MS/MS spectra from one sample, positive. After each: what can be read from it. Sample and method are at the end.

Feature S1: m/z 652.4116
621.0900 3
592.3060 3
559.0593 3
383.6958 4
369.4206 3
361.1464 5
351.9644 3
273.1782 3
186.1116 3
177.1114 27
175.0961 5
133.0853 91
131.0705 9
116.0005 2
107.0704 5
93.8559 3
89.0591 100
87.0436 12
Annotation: Level 3: C28H58O15 | [M+NH4]+ | HO-PEG14-OH or isomer | C(COCCOCCOCCOCCOCCOCCOCCOCCOCCOCCOCCO)OCCOCCO. Retention time: 256 s.
Peak assignments: 177.1114 C8H17O4+ | 175.0961 C8H15O4+ | 133.0853 C6H13O3+ | 131.0705 C6H11O3+ | 89.0591 C4H9O2+ | 87.0436 C4H7O2+

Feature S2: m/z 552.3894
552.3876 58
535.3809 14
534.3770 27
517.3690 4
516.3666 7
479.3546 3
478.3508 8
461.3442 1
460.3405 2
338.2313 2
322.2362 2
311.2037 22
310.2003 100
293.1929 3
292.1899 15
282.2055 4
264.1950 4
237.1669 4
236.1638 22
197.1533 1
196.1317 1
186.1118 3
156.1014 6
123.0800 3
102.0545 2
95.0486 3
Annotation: Ion formula probably C31H54NO7+. Retention time: 463 s.
Peak assignments: 552.3876 C31H54NO7+ precursor | 534.3770 C31H52NO6+ (H2O lost) | 516.3666 C31H50NO5+ (2 H2O lost) | 478.3508 C28H48NO5+ (C3H6O2 lost) | 310.2003 C17H28NO4+ | 292.1899 C17H26NO3+ | 236.1638 C14H22NO2+ | 156.1014 C8H14NO2+

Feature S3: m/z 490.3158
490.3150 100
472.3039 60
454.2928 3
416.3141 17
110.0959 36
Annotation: The ion is C28H44NO6+. Retention time: 364 s.
Ranked candidates for C28H43NO6 [M+H]+: 18% Borrelidin, CC1CC(C)CC(C)C(O)C(C#N)=CC=CCC(C2CCCC2C(=O)O)OC(=O)CC(O)C(C)C1 | 82% other
Peak assignments: 490.3150 C28H44NO6+ precursor | 472.3039 C28H42NO5+ (H2O lost) | 454.2928 C28H40NO4+ (2 H2O lost) | 416.3141 C26H42NO3+ (C2H2O3 lost) | 110.0959 C7H12N+

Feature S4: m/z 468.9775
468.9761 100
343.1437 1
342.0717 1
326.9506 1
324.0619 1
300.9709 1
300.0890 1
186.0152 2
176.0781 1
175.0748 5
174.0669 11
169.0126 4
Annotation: No annotation. Retention time: 434 s.

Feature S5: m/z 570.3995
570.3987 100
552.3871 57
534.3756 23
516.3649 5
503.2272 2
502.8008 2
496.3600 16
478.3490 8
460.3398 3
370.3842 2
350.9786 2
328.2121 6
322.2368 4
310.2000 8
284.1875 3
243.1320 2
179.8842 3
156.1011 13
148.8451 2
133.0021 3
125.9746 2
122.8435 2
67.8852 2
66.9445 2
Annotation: Likely formula C31H55NO8 ([M+H]+, ion C31H56NO8+). Retention time: 401 s.
Peak assignments: 570.3987 C31H56NO8+ precursor | 552.3871 C31H54NO7+ (H2O lost) | 534.3756 C31H52NO6+ (2 H2O lost) | 516.3649 C31H50NO5+ (3 H2O lost) | 496.3600 C28H50NO6+ (C3H6O2 lost) | 460.3398 C28H46NO4+ (C3H10O4 lost) | 322.2368 C19H32NO3+ | 310.2000 C17H28NO4+ | 156.1011 C8H14NO2+

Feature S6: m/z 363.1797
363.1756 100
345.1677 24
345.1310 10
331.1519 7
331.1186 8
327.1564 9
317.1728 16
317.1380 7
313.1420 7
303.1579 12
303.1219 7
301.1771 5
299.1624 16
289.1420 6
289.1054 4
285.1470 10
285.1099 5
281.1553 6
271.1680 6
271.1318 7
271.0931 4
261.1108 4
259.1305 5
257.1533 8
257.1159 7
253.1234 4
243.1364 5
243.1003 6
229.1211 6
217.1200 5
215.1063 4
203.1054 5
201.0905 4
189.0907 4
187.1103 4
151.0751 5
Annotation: No annotation. Retention time: 364 s.

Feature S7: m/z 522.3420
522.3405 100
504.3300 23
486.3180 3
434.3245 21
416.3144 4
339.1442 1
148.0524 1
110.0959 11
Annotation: Ion formula probably C29H48NO7+. This ion alone may not settle the call. Retention time: 362 s.
Peak assignments: 522.3405 C29H48NO7+ precursor | 504.3300 C29H46NO6+ (H2O lost) | 486.3180 C29H44NO5+ (2 H2O lost) | 434.3245 C26H44NO4+ (C3H4O3 lost) | 416.3144 C26H42NO3+ (C3H6O4 lost) | 110.0959 C7H12N+

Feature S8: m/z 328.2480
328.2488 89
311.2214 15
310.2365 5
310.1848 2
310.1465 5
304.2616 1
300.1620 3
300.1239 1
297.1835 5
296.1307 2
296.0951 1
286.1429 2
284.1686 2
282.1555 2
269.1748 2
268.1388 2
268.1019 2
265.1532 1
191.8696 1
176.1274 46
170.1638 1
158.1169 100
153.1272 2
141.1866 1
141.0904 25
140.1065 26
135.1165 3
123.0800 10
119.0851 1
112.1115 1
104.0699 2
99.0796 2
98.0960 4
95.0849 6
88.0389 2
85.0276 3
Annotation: C18H33NO4, [M+H]+: C(C)(C)CC1NC(=O)CCCCCCCC(C)OC(=O)CC1O or an isomer (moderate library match). Retention time: 403 s.
Peak assignments: 328.2488 C18H34NO4+ precursor | 310.2365 C18H32NO3+ (H2O lost) | 176.1274 C8H18NO3+ (C10H16O lost) | 158.1169 C8H16NO2+ (C10H18O2 lost) | 140.1065 C8H14NO+ (C10H20O3 lost) | 135.1165 C10H15+ (C8H19NO4 lost) | 123.0800 C8H11O+ | 112.1115 C7H14N+

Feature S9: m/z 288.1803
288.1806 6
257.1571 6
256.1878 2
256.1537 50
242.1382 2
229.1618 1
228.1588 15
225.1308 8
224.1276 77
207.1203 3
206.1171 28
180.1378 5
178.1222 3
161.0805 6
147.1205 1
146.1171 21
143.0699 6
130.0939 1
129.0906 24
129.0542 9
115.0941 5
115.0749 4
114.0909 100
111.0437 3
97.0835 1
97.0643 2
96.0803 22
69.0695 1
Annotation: Likely formula C14H25NO5 ([M+H]+, ion C14H26NO5+). Likely class: Fatty Acyls. Retention time: 324 s.
Ranked candidates for C14H25NO5 [M+H]+: 10% COC(=O)CCCCCNC(=O)CCCCCC(=O)O (in silico) | 5% COC(=O)CCCCCNC(=O)CCCCC(=O)OC (in silico) | 85% other
Peak assignments: 288.1806 C14H26NO5+ precursor | 256.1537 C13H22NO4+ (CH4O lost) | 228.1588 C12H22NO3+ (C2H4O2 lost) | 224.1276 C12H18NO3+ (C2H8O2 lost) | 206.1171 C12H16NO2+ (C2H10O3 lost) | 180.1378 C11H18NO+ (C3H8O4 lost) | 161.0805 C7H13O4+ (C7H13NO lost) | 146.1171 C7H16NO2+ (C7H10O3 lost) | 143.0699 C7H11O3+ (C7H15NO2 lost) | 129.0906 C7H13O2+ (C7H13NO3 lost) | 129.0542 C6H9O3+ (C8H17NO2 lost) | 114.0909 C6H12NO+ (C8H14O4 lost) | 96.0803 C6H10N+ (C8H16O5 lost)

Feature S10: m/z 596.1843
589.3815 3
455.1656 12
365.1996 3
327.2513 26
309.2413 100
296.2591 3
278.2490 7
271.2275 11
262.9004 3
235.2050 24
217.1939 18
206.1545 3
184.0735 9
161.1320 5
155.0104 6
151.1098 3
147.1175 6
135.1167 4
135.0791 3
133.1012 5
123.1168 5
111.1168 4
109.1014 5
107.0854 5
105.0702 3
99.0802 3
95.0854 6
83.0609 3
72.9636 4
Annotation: No confident match or formula. Retention time: 474 s.

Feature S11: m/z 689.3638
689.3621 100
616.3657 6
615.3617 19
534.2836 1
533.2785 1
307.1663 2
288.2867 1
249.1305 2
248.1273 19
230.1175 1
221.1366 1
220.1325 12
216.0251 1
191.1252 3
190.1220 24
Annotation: Not annotated. Retention time: 304 s.

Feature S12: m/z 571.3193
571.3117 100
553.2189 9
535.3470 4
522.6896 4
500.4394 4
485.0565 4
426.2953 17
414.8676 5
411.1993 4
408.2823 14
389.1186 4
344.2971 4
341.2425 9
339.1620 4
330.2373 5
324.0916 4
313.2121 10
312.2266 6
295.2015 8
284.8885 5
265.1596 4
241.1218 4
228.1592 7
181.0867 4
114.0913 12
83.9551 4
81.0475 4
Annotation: Unassigned. Retention time: 243 s.

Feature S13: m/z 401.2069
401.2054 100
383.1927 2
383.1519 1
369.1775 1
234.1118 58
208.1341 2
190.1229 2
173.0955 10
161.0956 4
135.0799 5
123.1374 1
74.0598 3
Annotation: Likely formula C22H28N2O5 ([M+H]+, ion C22H29N2O5+). Retention time: 314 s.
Ranked candidates for C22H28N2O5 [M+H]+: 20% CC(Cc1ccc(OCC2CNC(=O)O2)cc1)NCC(O)COc1ccccc1 (in silico) | 80% other
Peak assignments: 401.2054 C22H29N2O5+ precursor | 234.1118 C13H16NO3+ (C9H13NO2 lost) | 173.0955 C12H13O+ | 161.0956 C11H13O+ | 135.0799 C9H11O+ | 74.0598 C3H8NO+

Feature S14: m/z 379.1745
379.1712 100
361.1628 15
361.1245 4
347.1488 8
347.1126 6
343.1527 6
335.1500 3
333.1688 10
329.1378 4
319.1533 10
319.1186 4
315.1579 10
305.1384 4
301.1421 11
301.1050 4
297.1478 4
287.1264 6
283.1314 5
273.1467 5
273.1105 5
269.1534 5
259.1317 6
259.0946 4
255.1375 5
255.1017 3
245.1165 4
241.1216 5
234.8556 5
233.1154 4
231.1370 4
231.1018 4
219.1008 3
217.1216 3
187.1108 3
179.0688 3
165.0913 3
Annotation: Likely formula C20H26O7 ([M+H]+, ion C20H27O7+). Retention time: 349 s.
Peak assignments: 379.1712 C20H27O7+ precursor | 361.1628 C20H25O6+ (H2O lost) | 343.1527 C20H23O5+ (2 H2O lost) | 333.1688 C19H25O5+ (CH2O2 lost) | 319.1533 C18H23O5+ (C2H4O2 lost) | 315.1579 C19H23O4+ (CH2O2 + H2O lost) | 301.1421 C18H21O4+ (C2H6O3 lost) | 301.1050 C17H17O5+ (C3H10O2 lost) | 297.1478 C19H21O3+ (CH6O4 lost) | 287.1264 C17H19O4+ (C3H8O3 lost) | 283.1314 C18H19O3+ (C2H8O4 lost) | 273.1467 C17H21O3+ (C3H6O4 lost) | 273.1105 C16H17O4+ (C4H10O3 lost) | 259.1317 C16H19O3+ (C4H8O4 lost) | 259.0946 C15H15O4+ (C5H12O3 lost) | 255.1375 C17H19O2+ (C3H8O5 lost) | 245.1165 C15H17O3+ (C5H10O4 lost) | 241.1216 C16H17O2+ (C4H10O5 lost) | 233.1154 C14H17O3+ (C6H10O4 lost) | 231.1370 C15H19O2+ (C5H8O5 lost) | 219.1008 C13H15O3+ (C7H12O4 lost) | 217.1216 C14H17O2+ (C6H10O5 lost) | 187.1108 C13H15O+ (C7H12O6 lost) | 179.0688 C10H11O3+

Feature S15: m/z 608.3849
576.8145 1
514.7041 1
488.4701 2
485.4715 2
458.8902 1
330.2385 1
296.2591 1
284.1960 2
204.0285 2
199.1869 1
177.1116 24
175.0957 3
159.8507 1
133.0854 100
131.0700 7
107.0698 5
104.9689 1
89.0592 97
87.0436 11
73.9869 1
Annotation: Best structure, with high confidence: HO-PEG13-OH, OCCOCCOCCOCCOCCOCCOCCOCCOCCOCCOCCOCCOCCO (C26H54O14, [M+NH4]+). Likely class: Organooxygen compounds. Retention time: 248 s.
Ranked candidates for C26H54O14 [M+NH4]+: 96% HO-PEG13-OH, OCCOCCOCCOCCOCCOCCOCCOCCOCCOCCOCCOCCOCCO | 4% other
Peak assignments: 177.1116 C8H17O4+ from *CCOCCOCCOCCO | 133.0854 C6H13O3+ from *CCOCCOCCO | 131.0700 C6H11O3+ | 107.0698 C4H11O3+ from *OCCOCCO | 89.0592 C4H9O2+ from *CCOCCO | 87.0436 C4H7O2+

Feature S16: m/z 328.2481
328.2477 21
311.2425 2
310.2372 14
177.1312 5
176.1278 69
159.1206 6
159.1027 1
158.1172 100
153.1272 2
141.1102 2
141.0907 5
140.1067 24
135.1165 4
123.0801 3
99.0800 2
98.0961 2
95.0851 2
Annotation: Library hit: CC(C)CC1NC(=O)CCCCCCCC(C)OC(=O)CC1O; C18H33NO4; [M+H]+. Retention time: 471 s.
Peak assignments: 328.2477 C18H34NO4+ precursor | 310.2372 C18H32NO3+ (H2O lost) | 176.1278 C8H18NO3+ (C10H16O lost) | 158.1172 C8H16NO2+ (C10H18O2 lost) | 140.1067 C8H14NO+ (C10H20O3 lost) | 135.1165 C10H15+ (C8H19NO4 lost) | 123.0801 C8H11O+

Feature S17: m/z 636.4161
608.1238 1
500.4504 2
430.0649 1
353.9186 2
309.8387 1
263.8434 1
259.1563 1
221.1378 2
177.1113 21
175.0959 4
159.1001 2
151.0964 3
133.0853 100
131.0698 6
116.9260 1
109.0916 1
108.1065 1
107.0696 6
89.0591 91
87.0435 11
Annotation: Likely formula C28H58O14 ([M+NH4]+, ion C28H62NO14+). Likely class: Organooxygen compounds. Retention time: 250 s.
Ranked candidates for C28H58O14 [M+NH4]+: 19% CCOCCOCCOCCOCCOCCOCCOCCOCCOCCOCCOCCOCCOCCO | 13% OCCOCCOCCOCCOCCOCCOCCCCOCCOCCOCCOCCOCCOCCO (in silico) | 68% other
Peak assignments: 177.1113 C8H17O4+ | 133.0853 C6H13O3+ | 131.0698 C6H11O3+ | 107.0696 C4H11O3+ | 89.0591 C4H9O2+ | 87.0435 C4H7O2+

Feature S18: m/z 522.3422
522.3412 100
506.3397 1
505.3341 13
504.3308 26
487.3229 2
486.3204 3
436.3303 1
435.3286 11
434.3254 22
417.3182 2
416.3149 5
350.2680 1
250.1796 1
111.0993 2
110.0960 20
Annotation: Ion formula probably C29H48NO7+. Retention time: 360 s.
Peak assignments: 522.3412 C29H48NO7+ precursor | 504.3308 C29H46NO6+ (H2O lost) | 486.3204 C29H44NO5+ (2 H2O lost) | 434.3254 C26H44NO4+ (C3H4O3 lost) | 416.3149 C26H42NO3+ (C3H6O4 lost) | 110.0960 C7H12N+

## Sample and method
Source given for the study: environmental samples
Mass spectrometer: LTQ Orbitrap Elite
Preparation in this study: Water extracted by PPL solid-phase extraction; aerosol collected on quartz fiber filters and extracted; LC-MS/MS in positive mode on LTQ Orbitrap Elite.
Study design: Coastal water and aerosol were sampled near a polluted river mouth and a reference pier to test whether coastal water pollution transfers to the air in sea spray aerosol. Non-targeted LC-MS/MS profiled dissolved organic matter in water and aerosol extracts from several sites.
Setting: pier ocean water
Extract: PPL solid-phase extraction
Material: seawater or river water
Latitude and longitude as deposited: 32.87 N, 117.26 W
Method: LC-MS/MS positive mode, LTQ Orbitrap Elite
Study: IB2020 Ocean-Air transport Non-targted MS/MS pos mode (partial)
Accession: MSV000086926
